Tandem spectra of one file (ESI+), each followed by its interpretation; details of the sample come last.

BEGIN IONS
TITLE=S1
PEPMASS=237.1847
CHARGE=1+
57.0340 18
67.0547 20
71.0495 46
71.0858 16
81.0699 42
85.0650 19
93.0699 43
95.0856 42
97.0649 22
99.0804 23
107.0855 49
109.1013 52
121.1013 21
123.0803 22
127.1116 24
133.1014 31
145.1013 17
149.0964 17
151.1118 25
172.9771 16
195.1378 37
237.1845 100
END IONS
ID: C15H25O2+; most likely C15H24O2 as [M+H]+. No structure assigned. Retention time: 303 s.
Annotated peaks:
- 57.0340 C3H5O+ loss of C12H20O
- 67.0547 C5H7+ loss of C10H18O2
- 71.0495 C4H7O+ loss of C11H18O
- 71.0858 C5H11+ loss of C10H14O2
- 81.0699 C6H9+ loss of C9H16O2
- 85.0650 C5H9O+ loss of C10H16O
- 93.0699 C7H9+ loss of C8H16O2
- 95.0856 C7H11+ loss of C8H14O2
- 97.0649 C6H9O+ loss of C9H16O
- 99.0804 C6H11O+ loss of C9H14O
- 107.0855 C8H11+ loss of C7H14O2
- 109.1013 C8H13+ loss of C7H12O2
- 121.1013 C9H13+ loss of C6H12O2
- 123.0803 C8H11O+ loss of C7H14O
- 127.1116 C8H15O+ loss of C7H10O
- 149.0964 C10H13O+ loss of C5H12O
- 151.1118 C10H15O+ loss of C5H10O
- 195.1378 C12H19O2+ loss of C3H6
- 237.1845 precursor

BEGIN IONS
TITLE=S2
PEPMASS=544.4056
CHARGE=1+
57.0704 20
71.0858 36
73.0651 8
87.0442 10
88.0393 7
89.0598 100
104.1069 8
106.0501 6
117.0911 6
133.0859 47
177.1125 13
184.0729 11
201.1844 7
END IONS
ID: The ion is C26H58NO10+. Likely class: Organooxygen compounds. Retention time: 313 s.
Annotated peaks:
- 57.0704 C4H9+
- 71.0858 C5H11+
- 73.0651 C4H9O+
- 87.0442 C4H7O2+
- 89.0598 C4H9O2+
- 117.0911 C6H13O2+
- 177.1125 C8H17O4+
- 184.0729 C9H12O4+•
- 201.1844 C12H25O2+

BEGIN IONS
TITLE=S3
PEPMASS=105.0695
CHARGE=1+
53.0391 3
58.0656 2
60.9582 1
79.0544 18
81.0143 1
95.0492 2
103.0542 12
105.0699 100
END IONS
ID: The ion is C8H9+. Retention time: 306 s.
Annotated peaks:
- 53.0391 C4H5+ loss of C4H4
- 79.0544 C6H7+ loss of C2H2
- 105.0699 precursor

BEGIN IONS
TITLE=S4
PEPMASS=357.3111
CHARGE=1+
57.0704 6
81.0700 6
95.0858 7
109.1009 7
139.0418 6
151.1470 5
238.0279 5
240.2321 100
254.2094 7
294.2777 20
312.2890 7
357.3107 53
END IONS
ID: The ion is C20H41N2O3+. Retention time: 303 s.
Annotated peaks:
- 57.0704 C4H9+
- 81.0700 C6H9+
- 95.0858 C7H11+
- 109.1009 C8H13+
- 240.2321 C15H30NO+ loss of C5H11NO2
- 312.2890 C19H38NO2+ loss of CH3NO
- 357.3107 precursor
Ranked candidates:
- CCCCCCCCCCCC(=O)NCCC[N+](C)(C)CC(=O)OC as [M]+: 13%
- CCCCCCCCCCCC(=O)NCCC[N+](C)(C)CCC(=O)[O-] as [M+H]+ (in silico): 3%
- none of these: 84%

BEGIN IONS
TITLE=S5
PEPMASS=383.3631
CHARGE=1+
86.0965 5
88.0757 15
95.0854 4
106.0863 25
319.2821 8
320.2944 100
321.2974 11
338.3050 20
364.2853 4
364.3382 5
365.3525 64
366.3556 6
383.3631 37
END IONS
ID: C23H47N2O2+; most likely C23H46N2O2 as [M+H]+. No structure assigned. Likely class: Fatty Acyls. Retention time: 313 s.
Annotated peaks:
- 86.0965 C5H12N+
- 88.0757 C4H10NO+
- 95.0854 C7H11+
- 106.0863 C4H12NO2+
- 320.2944 C21H38NO+ loss of C2H9NO
- 338.3050 C21H40NO2+ loss of C2H7N
- 365.3525 C23H45N2O+ loss of H2O
- 383.3631 precursor
Ranked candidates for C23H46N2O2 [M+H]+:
- N-[3-(dimethylamino)propyl]-12-hydroxyoctadec-9-enamide, CCCCCCC(O)CC=CCCCCCCCC(=O)NCCCN(C)C: 40%
- none of these: 60%

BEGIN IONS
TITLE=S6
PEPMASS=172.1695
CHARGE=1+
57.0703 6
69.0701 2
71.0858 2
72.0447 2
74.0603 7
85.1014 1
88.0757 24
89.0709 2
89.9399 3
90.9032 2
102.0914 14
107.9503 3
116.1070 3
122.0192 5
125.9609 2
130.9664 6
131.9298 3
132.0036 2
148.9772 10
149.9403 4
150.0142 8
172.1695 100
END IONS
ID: C10H22NO+; most likely C10H21NO as [M+H]+. No structure assigned. Retention time: 305 s.
Annotated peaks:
- 57.0703 C4H9+ loss of C6H13NO
- 69.0701 C5H9+ loss of C5H13NO
- 71.0858 C5H11+ loss of C5H11NO
- 72.0447 C3H6NO+ loss of C7H16
- 74.0603 C3H8NO+ loss of C7H14
- 85.1014 C6H13+ loss of C4H9NO
- 88.0757 C4H10NO+ loss of C6H12
- 102.0914 C5H12NO+ loss of C5H10
- 116.1070 C6H14NO+ loss of C4H8
- 172.1695 precursor
Ranked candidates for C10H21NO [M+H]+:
- Decanamide, CCCCCCCCCC(N)=O: 48%
- none of these: 52%

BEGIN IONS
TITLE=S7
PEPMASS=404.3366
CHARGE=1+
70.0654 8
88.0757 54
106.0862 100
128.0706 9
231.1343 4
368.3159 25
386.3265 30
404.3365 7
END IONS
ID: C22H46NO5+; most likely C22H45NO5 as [M+H]+. No structure assigned. Likely class: Fatty Acyls. Retention time: 312 s.
Annotated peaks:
- 70.0654 C4H8N+
- 88.0757 C4H10NO+
- 106.0862 C4H12NO2+
- 128.0706 C6H10NO2+
- 368.3159 C22H42NO3+ loss of 2 H2O
- 386.3265 C22H44NO4+ loss of H2O
- 404.3365 precursor
Ranked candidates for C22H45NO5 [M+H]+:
- CCCCCCCCC(O)C(O)CCCCCCCC(=O)N(CCO)CCO (in silico): 15%
- none of these: 85%

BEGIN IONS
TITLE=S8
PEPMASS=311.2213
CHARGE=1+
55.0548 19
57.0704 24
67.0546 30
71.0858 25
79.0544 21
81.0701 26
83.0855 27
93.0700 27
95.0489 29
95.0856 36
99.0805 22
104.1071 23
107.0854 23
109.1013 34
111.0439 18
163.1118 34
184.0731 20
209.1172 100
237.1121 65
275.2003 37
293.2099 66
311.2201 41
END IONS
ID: The ion is C18H31O4+. Retention time: 313 s.
Annotated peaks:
- 55.0548 C4H7+
- 57.0704 C4H9+
- 67.0546 C5H7+
- 71.0858 C5H11+
- 79.0544 C6H7+
- 81.0701 C6H9+
- 83.0855 C6H11+
- 93.0700 C7H9+
- 95.0489 C6H7O+
- 95.0856 C7H11+
- 99.0805 C6H11O+
- 107.0854 C8H11+
- 109.1013 C8H13+
- 111.0439 C6H7O2+
- 163.1118 C11H15O+ loss of C7H16O3
- 184.0731 C9H12O4+•
- 209.1172 C12H17O3+ loss of C6H14O
- 275.2003 C18H27O2+ loss of 2 H2O
- 311.2201 precursor

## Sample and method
Sample origin: Mus musculus
Instrument: Q Exactive
Preparation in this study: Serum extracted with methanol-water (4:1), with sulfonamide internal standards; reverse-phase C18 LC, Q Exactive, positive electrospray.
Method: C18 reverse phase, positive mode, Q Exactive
Material: serum
Health: healthy
Extract: methanol-water (4:1)
Strain: C57BL/6N
Treatment: control (no sleep deprivation)
Project: ONR Primary - plasma
Keywords: sleep, GNPS, plasma, metabolomics
